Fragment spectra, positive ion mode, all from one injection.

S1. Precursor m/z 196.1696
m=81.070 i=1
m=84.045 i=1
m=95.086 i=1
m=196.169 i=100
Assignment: Ion formula C12H22NO+; adduct and structure open. tR 41.2 min.
Assigned peaks: 196.169 C12H22NO+ (precursor); 95.086 C7H11+; 84.045 C4H6NO+; 81.070 C6H9+

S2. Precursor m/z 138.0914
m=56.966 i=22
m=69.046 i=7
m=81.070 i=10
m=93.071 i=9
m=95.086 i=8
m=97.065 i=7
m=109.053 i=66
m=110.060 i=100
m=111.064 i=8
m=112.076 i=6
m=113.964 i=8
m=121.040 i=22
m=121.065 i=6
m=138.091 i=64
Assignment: C8H12NO+; most likely C8H11NO as [M+H]+. No structure assigned. tR 41.2 min.
Assigned peaks: 138.091 C8H12NO+ (precursor); 121.065 C8H9O+ (loss of NH3); 112.076 C6H10NO+ (loss of C2H2); 110.060 C6H8NO+ (loss of C2H4); 109.053 C6H7NO+•; 97.065 C6H9O+ (loss of C2H3N); 95.086 C7H11+ (loss of HNCO); 93.071 C7H9+ (loss of CH3NO); 81.070 C6H9+ (loss of C2H3NO)
Candidates for C8H11NO [M+H]+, with the chance of each: 0.10 4-(ethylamino)phenol, CCNc1ccc(O)cc1; 0.90 not listed

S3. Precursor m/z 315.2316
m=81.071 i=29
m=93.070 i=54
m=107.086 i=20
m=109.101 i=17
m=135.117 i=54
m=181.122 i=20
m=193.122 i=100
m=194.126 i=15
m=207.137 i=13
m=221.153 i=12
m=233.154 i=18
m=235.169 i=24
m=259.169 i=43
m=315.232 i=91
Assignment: C21H31O2+; most likely C21H30O2 as [M+H]+. No structure assigned. tR 41.2 min.
Assigned peaks: 315.232 C21H31O2+ (precursor); 259.169 C17H23O2+ (loss of C4H8); 235.169 C15H23O2+ (loss of C6H8); 233.154 C15H21O2+ (loss of C6H10); 221.153 C14H21O2+ (loss of C7H10); 207.137 C13H19O2+; 193.122 C12H17O2+; 181.122 C11H17O2+; 135.117 C10H15+; 109.101 C8H13+; 107.086 C8H11+; 93.070 C7H9+; 81.071 C6H9+
Candidates for C21H30O2 [M+H]+, with the chance of each: 0.21 delta9-Tetrahydrocannabinol, CCCCCc1cc(O)c2c(c1)OC(C)(C)C1CCC(C)=CC21; 0.19 Cannabidiol, C=C(C)C1CCC(C)=CC1c1c(O)cc(CCCCC)cc1O; 0.04 Isotetrahydrocannabinol, C=C(C)C1CCC2(C)CC1c1c(O)cc(CCCCC)cc1O2; 0.04 C=C(C)C1CCC=C(C)C1c1c(O)cc(CCCCC)cc1O; 0.04 CC=CC1CCC(C)=CC1c1c(O)cc(CCCCC)cc1O; 0.48 not listed

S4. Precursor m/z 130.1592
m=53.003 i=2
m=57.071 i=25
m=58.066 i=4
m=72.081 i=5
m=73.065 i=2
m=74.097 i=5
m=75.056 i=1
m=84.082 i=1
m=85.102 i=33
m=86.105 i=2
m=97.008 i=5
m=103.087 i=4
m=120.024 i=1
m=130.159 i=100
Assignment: Ion formula C8H20N+; adduct and structure open. Class: Organonitrogen compounds. tR 41.2 min.
Assigned peaks: 130.159 C8H20N+ (precursor); 85.102 C6H13+ (loss of C2H7N); 74.097 C4H12N+ (loss of C4H8); 72.081 C4H10N+ (loss of C4H10); 58.066 C3H8N+ (loss of C5H12); 57.071 C4H9+ (loss of C4H11N)

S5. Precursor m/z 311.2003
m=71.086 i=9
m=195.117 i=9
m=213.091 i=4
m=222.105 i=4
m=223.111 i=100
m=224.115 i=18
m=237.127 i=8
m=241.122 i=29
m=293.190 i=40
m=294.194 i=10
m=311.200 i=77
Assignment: [M+H]+ of C21H26O2: Cannabinol, CCCCCc1cc(O)c2c(c1)OC(C)(C)c1ccc(C)cc1-2, or an isomer much like it. Class: Benzopyrans. tR 41.2 min.
Assigned peaks: 311.200 C21H27O2+ (precursor); 293.190 C21H25O+ (loss of H2O); 241.122 C16H17O2+ (loss of C5H10); 237.127 C17H17O+ (loss of C4H10O); 223.111 C16H15O+ (loss of C5H12O); 213.091 C14H13O2+ (loss of C7H14); 195.117 C15H15+; 71.086 C5H11+
Candidates for C21H26O2 [M+H]+, with the chance of each: 0.37 Cannabinol, CCCCCc1cc(O)c2c(c1)OC(C)(C)c1ccc(C)cc1-2; 0.05 Cannabinodiol, C=C(C)c1ccc(C)cc1-c1c(O)cc(CCCCC)cc1O; 0.04 6,6,10-trimethyl-3-pentylbenzo[c]chromen-1-ol, CCCCCc1cc(O)c2c(c1)OC(C)(C)c1cccc(C)c1-2; 0.54 not listed

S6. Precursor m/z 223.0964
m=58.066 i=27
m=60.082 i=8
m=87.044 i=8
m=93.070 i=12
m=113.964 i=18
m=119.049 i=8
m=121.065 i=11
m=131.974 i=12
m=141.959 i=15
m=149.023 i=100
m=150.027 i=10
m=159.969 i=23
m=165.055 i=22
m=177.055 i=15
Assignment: C12H15O4+; most likely C12H14O4 as [M+H]+. No structure assigned. Class: Benzene and substituted derivatives. tR 41.2 min.
Assigned peaks: 177.055 C10H9O3+ (loss of C2H6O); 165.055 C9H9O3+ (loss of C3H6O); 149.023 C8H5O3+ (loss of C4H10O); 121.065 C8H9O+; 119.049 C8H7O+; 93.070 C7H9+; 87.044 C4H7O2+
Candidates for C12H14O4 [M+H]+, with the chance of each: 0.40 Diethyl phthalate, CCOC(=O)c1ccccc1C(=O)OCC; 0.60 not listed

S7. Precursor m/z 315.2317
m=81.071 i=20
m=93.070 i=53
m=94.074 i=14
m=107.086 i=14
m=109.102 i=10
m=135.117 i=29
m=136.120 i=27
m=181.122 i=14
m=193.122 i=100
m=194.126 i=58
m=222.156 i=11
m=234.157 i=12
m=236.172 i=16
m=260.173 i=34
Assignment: C21H31O2+; most likely C21H30O2 as [M+H]+. No structure assigned. tR 41.2 min.
Assigned peaks: 193.122 C12H17O2+; 181.122 C11H17O2+; 135.117 C10H15+; 109.102 C8H13+; 107.086 C8H11+; 93.070 C7H9+; 81.071 C6H9+
Candidates for C21H30O2 [M+H]+, with the chance of each: 0.20 delta9-Tetrahydrocannabinol, CCCCCc1cc(O)c2c(c1)OC(C)(C)C1CCC(C)=CC21; 0.19 Cannabidiol, C=C(C)C1CCC(C)=CC1c1c(O)cc(CCCCC)cc1O; 0.04 Isotetrahydrocannabinol, C=C(C)C1CCC2(C)CC1c1c(O)cc(CCCCC)cc1O2; 0.04 C=C(C)C1CCC=C(C)C1c1c(O)cc(CCCCC)cc1O; 0.04 CC=CC1CCC(C)=CC1c1c(O)cc(CCCCC)cc1O; 0.49 not listed

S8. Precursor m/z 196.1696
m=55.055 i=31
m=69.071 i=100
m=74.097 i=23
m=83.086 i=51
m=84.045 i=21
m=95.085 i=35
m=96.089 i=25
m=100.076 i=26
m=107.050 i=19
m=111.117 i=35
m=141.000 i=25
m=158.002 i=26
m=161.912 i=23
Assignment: Ion formula C12H22NO+; adduct and structure open. tR 41.2 min.
Assigned peaks: 111.117 C8H15+ (loss of C4H7NO); 107.050 C7H7O+ (loss of C5H15N); 100.076 C5H10NO+ (loss of C7H12); 95.085 C7H11+; 84.045 C4H6NO+; 83.086 C6H11+; 74.097 C4H12N+; 69.071 C5H9+; 55.055 C4H7+
Candidates for C12H21NO [M+H]+, with the chance of each: 0.14 11-isocyanatoundec-1-ene, C=CCCCCCCCCCN=C=O; 0.09 isocyanatocycloundecane, O=C=NC1CCCCCCCCCC1; 0.77 not listed

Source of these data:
Study organism: Water
Study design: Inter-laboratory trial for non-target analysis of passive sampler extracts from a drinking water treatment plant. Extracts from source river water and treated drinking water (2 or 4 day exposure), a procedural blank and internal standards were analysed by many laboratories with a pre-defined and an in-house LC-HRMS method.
Method: in-house method, reversed-phase LC-HRMS
Material: drinking water passive sampler extract
